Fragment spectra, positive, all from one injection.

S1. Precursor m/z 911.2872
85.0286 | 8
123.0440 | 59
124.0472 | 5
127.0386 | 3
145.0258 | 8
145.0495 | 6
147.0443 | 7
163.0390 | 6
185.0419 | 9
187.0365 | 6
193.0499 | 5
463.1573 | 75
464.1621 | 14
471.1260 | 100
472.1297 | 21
Unassigned. Retention 157 s.

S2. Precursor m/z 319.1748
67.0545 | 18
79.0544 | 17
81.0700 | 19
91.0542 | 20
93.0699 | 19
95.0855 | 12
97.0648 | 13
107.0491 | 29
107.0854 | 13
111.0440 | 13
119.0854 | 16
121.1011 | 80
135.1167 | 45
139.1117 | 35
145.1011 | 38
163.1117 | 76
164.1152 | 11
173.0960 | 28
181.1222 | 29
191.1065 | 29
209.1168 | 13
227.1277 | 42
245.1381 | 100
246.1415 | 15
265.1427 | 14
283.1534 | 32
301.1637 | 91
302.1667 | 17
Ion C15H27O7+, likely [M+H]+ of C15H26O7; structure open. Retention 158 s.
Peaks:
- 67.0545 = C5H7+
- 79.0544 = C6H7+
- 81.0700 = C6H9+
- 91.0542 = C7H7+
- 93.0699 = C7H9+
- 95.0855 = C7H11+
- 97.0648 = C6H9O+
- 107.0491 = C7H7O+
- 107.0854 = C8H11+
- 111.0440 = C6H7O2+
- 119.0854 = C9H11+
- 121.1011 = C9H13+
- 135.1167 = C10H15+
- 139.1117 = C9H15O+
- 145.1011 = C11H13+
- 163.1117 = C11H15O+
- 173.0960 = C12H13O+
- 181.1222 = C11H17O2+
- 191.1065 = C12H15O2+
- 209.1168 = C12H17O3+
- 227.1277 = C12H19O4+ (C3H8O3 lost)
- 245.1381 = C12H21O5+ (C3H6O2 lost)
- 265.1427 = C15H21O4+ (3 H2O lost)
- 283.1534 = C15H23O5+ (2 H2O lost)
- 301.1637 = C15H25O6+ (H2O lost)

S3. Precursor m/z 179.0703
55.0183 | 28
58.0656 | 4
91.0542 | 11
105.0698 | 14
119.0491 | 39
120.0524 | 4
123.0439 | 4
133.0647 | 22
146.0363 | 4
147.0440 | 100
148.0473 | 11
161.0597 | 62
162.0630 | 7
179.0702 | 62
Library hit: Coniferyl aldehyde; C10H10O3; [M+H]+; COc1cc(C=CC=O)ccc1O. Belongs to Benzenoids / Phenols. Retention 159 s.
Peaks:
- 55.0183 = C3H3O+
- 91.0542 = C7H7+ benzyl/tropylium
- 105.0698 = C8H9+ (C2H2O3 lost)
- 119.0491 = C8H7O+ (C2H4O2 lost)
- 123.0439 = C7H7O2+ from *c1ccc(O)c(OC)c1
- 133.0647 = C9H9O+ (CH2O2 lost)
- 147.0440 = C9H7O2+ coumaroyl acylium
- 161.0597 = C10H9O2+ (H2O lost)
- 179.0702 = precursor

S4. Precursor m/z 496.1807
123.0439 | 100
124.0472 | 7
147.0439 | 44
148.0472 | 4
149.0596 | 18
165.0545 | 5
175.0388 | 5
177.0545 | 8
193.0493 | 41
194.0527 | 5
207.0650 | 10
Ion C23H30NO11+, likely [M+NH4]+ of C23H26O11; structure open. Retention 160 s.
Peaks:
- 123.0439 = C7H7O2+
- 147.0439 = C9H7O2+
- 149.0596 = C9H9O2+
- 165.0545 = C9H9O3+
- 175.0388 = C10H7O3+
- 177.0545 = C10H9O3+
- 193.0493 = C10H9O4+
- 207.0650 = C11H11O4+

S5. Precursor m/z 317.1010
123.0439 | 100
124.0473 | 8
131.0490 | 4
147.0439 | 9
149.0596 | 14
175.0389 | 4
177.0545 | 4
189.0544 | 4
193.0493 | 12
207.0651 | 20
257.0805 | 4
Ion formula C17H17O6+; adduct and structure open. Retention 161 s.
Peaks:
- 123.0439 = C7H7O2+
- 131.0490 = C9H7O+
- 147.0439 = C9H7O2+
- 149.0596 = C9H9O2+
- 175.0389 = C10H7O3+
- 177.0545 = C10H9O3+
- 193.0493 = C10H9O4+
- 207.0651 = C11H11O4+

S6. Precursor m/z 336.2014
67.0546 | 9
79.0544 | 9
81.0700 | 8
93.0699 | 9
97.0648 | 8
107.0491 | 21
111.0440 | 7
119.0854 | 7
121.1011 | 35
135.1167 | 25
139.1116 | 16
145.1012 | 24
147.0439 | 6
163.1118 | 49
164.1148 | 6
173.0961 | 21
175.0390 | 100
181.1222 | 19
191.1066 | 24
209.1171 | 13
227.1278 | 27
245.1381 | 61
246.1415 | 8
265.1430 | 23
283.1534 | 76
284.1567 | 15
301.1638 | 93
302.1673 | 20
Ion C15H30NO7+, likely [M+NH4]+ of C15H26O7; structure open. Retention 162 s.
Peaks:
- 67.0546 = C5H7+
- 79.0544 = C6H7+
- 81.0700 = C6H9+
- 93.0699 = C7H9+
- 97.0648 = C6H9O+
- 107.0491 = C7H7O+
- 111.0440 = C6H7O2+
- 119.0854 = C9H11+
- 121.1011 = C9H13+
- 135.1167 = C10H15+
- 139.1116 = C9H15O+
- 145.1012 = C11H13+
- 147.0439 = C9H7O2+
- 163.1118 = C11H15O+
- 173.0961 = C12H13O+
- 175.0390 = C10H7O3+
- 181.1222 = C11H17O2+
- 191.1066 = C12H15O2+
- 209.1171 = C12H17O3+
- 227.1278 = C12H19O4+
- 245.1381 = C12H21O5+ (C3H9NO2 lost)
- 265.1430 = C15H21O4+ (H9NO3 lost)
- 283.1534 = C15H23O5+ (2 H2O + NH3 lost)
- 301.1638 = C15H25O6+ (H2O + NH3 lost)

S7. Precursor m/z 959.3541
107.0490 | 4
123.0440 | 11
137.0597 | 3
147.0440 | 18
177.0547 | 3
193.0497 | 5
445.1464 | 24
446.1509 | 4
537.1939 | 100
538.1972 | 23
Unassigned. Retention 162 s.

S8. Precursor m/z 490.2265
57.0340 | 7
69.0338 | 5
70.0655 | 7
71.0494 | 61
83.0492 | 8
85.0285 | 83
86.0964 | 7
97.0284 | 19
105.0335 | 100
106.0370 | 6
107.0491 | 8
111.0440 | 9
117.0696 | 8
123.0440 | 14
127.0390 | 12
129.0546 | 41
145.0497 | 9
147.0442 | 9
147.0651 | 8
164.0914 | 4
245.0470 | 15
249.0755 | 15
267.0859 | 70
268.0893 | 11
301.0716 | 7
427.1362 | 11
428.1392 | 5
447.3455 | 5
Ion C22H36NO11+, likely [M+NH4]+ of C22H32O11; structure open. Retention 162 s.
Peaks:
- 57.0340 = C3H5O+
- 69.0338 = C4H5O+
- 71.0494 = C4H7O+
- 83.0492 = C5H7O+
- 85.0285 = C4H5O2+
- 97.0284 = C5H5O2+
- 105.0335 = C7H5O+
- 107.0491 = C7H7O+
- 111.0440 = C6H7O2+
- 117.0696 = C9H9+
- 123.0440 = C7H7O2+
- 127.0390 = C6H7O3+
- 129.0546 = C6H9O3+
- 145.0497 = C6H9O4+
- 147.0442 = C9H7O2+
- 147.0651 = C6H11O4+
- 164.0914 = C6H14NO4+
- 249.0755 = C13H13O5+
- 267.0859 = C13H15O6+

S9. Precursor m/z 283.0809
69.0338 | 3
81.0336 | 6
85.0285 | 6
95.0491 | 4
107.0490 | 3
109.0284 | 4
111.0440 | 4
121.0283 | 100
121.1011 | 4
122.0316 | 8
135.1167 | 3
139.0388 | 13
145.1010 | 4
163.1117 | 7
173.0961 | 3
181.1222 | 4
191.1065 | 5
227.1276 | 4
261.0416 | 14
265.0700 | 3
Ion formula C13H15O7+; adduct and structure open. Retention 163 s.
Peaks:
- 81.0336 = C5H5O+
- 85.0285 = C4H5O2+
- 95.0491 = C6H7O+
- 121.0283 = C7H5O2+
- 121.1011 = C9H13+
- 139.0388 = C7H7O3+

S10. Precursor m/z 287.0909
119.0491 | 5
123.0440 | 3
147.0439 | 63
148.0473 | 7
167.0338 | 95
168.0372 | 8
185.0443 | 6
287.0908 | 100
Level 2: Sakuranetin | C16H14O5 | [M+H]+ | COc1cc(O)c2c(c1)OC(c1ccc(O)cc1)CC2=O. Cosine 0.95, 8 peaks. Retention 165 s.
Peaks:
- 119.0491 = C8H7O+
- 123.0440 = C7H7O2+
- 147.0439 = C9H7O2+
- 167.0338 = C8H7O4+
- 287.0908 = precursor

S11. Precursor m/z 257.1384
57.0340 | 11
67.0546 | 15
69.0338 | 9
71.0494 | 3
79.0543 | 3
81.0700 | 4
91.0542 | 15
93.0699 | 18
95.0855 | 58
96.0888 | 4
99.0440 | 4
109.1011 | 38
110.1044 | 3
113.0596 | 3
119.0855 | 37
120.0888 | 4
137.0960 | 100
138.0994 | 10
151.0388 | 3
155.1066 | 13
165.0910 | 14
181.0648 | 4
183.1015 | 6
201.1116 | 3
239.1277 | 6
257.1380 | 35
Ion formula C13H21O5+; adduct and structure open. Retention 166 s.
Peaks:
- 57.0340 = C3H5O+
- 67.0546 = C5H7+
- 69.0338 = C4H5O+
- 81.0700 = C6H9+
- 91.0542 = C7H7+
- 93.0699 = C7H9+
- 95.0855 = C7H11+
- 99.0440 = C5H7O2+
- 109.1011 = C8H13+
- 119.0855 = C9H11+
- 137.0960 = C9H13O+
- 155.1066 = C9H15O2+
- 165.0910 = C10H13O2+ (C3H8O3 lost)
- 183.1015 = C10H15O3+ (C3H6O2 lost)
- 239.1277 = C13H19O4+ (H2O lost)
- 257.1380 = precursor

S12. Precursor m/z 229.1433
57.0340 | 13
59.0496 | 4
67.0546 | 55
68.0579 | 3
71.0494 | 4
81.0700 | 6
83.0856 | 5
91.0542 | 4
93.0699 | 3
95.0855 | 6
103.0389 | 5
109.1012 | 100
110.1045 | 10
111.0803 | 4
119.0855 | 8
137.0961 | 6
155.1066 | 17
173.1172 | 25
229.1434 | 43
Ion C12H21O4+, likely [M+H]+ of C12H20O4; structure open. Retention 166 s.
Peaks:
- 57.0340 = C3H5O+
- 59.0496 = C3H7O+
- 67.0546 = C5H7+
- 81.0700 = C6H9+
- 83.0856 = C6H11+
- 95.0855 = C7H11+
- 103.0389 = C4H7O3+
- 109.1012 = C8H13+
- 111.0803 = C7H11O+
- 119.0855 = C9H11+
- 137.0961 = C9H13O+ (C3H8O3 lost)
- 155.1066 = C9H15O2+ (C3H6O2 lost)
- 173.1172 = C9H17O3+ (C3H4O lost)
- 229.1434 = precursor

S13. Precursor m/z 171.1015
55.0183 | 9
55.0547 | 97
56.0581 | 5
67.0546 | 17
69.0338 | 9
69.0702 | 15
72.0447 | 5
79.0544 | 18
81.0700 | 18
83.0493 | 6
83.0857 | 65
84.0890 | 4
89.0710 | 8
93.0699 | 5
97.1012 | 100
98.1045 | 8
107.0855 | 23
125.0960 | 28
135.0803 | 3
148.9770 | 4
Ion formula C9H15O3+; adduct and structure open. Class: Lactones. Retention 166 s.
Peaks:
- 55.0183 = C3H3O+
- 55.0547 = C4H7+
- 67.0546 = C5H7+
- 69.0338 = C4H5O+
- 69.0702 = C5H9+
- 79.0544 = C6H7+ (C3H8O3 lost)
- 81.0700 = C6H9+ (C3H6O3 lost)
- 83.0493 = C5H7O+ (C4H8O2 lost)
- 83.0857 = C6H11+ (C3H4O3 lost)
- 93.0699 = C7H9+ (C2H6O3 lost)
- 97.1012 = C7H13+ (C2H2O3 lost)
- 107.0855 = C8H11+ (CH2O2 + H2O lost)
- 125.0960 = C8H13O+ (CH2O2 lost)

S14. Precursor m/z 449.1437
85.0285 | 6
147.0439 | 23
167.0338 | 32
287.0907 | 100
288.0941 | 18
Ion C22H25O10+, likely [M+H]+ of C22H24O10; structure open. Retention 167 s.
Chance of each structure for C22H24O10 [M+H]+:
- Sakuranin, COc1cc2c(c(OC3OC(CO)C(O)C(O)C3O)c1)C(=O)CC(c1ccc(O)cc1)O2, p=0.19
- COc1cc(O)c2c(c1)OC(c1ccc(OC3OC(CO)C(O)C(O)C3O)cc1)CC2=O, p=0.12
- something else, p=0.69
Peaks:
- 85.0285 = C4H5O2+
- 147.0439 = C9H7O2+
- 167.0338 = C8H7O4+
- 287.0907 = C16H15O5+

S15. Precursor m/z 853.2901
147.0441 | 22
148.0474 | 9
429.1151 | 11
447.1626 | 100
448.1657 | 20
Unknown. Retention 167 s.

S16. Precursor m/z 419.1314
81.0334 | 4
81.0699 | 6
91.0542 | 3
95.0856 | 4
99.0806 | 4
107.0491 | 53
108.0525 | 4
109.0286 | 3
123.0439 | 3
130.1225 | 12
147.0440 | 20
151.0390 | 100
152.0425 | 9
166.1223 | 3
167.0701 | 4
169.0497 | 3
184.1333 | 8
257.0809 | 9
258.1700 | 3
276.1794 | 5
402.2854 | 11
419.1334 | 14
Unassigned. Retention 168 s.

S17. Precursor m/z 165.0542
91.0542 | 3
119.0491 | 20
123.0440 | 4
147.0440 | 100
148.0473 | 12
Neutral formula C9H8O3 ([M+H]+); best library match p-coumaric acid, SMILES O=C(O)C=Cc1ccc(O)cc1. Compound class: Phenylpropanoids and polyketides > Cinnamic acids and derivatives. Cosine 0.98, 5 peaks. Retention 168 s.
Peaks:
- 91.0542 = C7H7+ benzyl/tropylium
- 119.0491 = C8H7O+ (CH2O2 lost)
- 123.0440 = C7H7O2+ (C2H2O lost)
- 147.0440 = C9H7O2+ coumaroyl acylium

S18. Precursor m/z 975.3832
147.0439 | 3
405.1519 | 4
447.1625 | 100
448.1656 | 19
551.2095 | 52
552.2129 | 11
No annotation. Retention 169 s.

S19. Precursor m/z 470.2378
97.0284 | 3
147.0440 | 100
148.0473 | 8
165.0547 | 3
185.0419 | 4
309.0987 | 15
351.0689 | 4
Ion C23H36NO9+, likely [M+NH4]+ of C23H32O9; structure open. Class: Fatty Acyls. Retention 169 s.
Peaks:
- 147.0440 = C9H7O2+

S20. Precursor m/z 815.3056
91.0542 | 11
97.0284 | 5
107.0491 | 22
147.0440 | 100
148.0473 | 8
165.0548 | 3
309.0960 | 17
No confident match or formula. Retention 170 s.

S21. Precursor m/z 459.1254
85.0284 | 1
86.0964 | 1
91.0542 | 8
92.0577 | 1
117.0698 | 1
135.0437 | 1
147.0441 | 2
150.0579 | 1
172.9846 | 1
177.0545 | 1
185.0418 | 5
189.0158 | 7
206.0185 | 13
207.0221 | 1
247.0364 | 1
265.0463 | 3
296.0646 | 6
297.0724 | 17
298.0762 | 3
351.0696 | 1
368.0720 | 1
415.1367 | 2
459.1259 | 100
Ion C21H24NaO10+, likely [M+Na]+ of C21H24O10; structure open. Retention 171 s.
Peaks:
- 85.0284 = C4H5O2+
- 91.0542 = C7H7+
- 117.0698 = C9H9+
- 147.0441 = C9H7O2+
- 177.0545 = C10H9O3+
- 185.0418 = C6H10NaO5+
- 189.0158 = C8H6NaO4+
- 206.0185 = C8H7NaO5+•
- 265.0463 = C14H10NaO4+
- 296.0646 = C15H13NaO5+•
- 297.0724 = C15H14NaO5+
- 415.1367 = C20H24NaO8+ (CO2 lost)
- 459.1259 = precursor

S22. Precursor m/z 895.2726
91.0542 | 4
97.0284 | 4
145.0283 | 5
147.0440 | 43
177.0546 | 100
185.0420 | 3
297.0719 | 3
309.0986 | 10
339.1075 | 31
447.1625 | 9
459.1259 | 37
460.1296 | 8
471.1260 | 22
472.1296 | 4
No confident match or formula. Retention 172 s.

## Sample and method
Organism: Mus musculus
Instrument: Q Exactive
Study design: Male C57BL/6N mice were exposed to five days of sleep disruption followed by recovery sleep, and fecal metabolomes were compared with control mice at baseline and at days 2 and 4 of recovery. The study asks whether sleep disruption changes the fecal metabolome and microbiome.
Method: C18 UHPLC, Q Exactive, positive mode
Strain: C57BL/6N
Material: feces
Data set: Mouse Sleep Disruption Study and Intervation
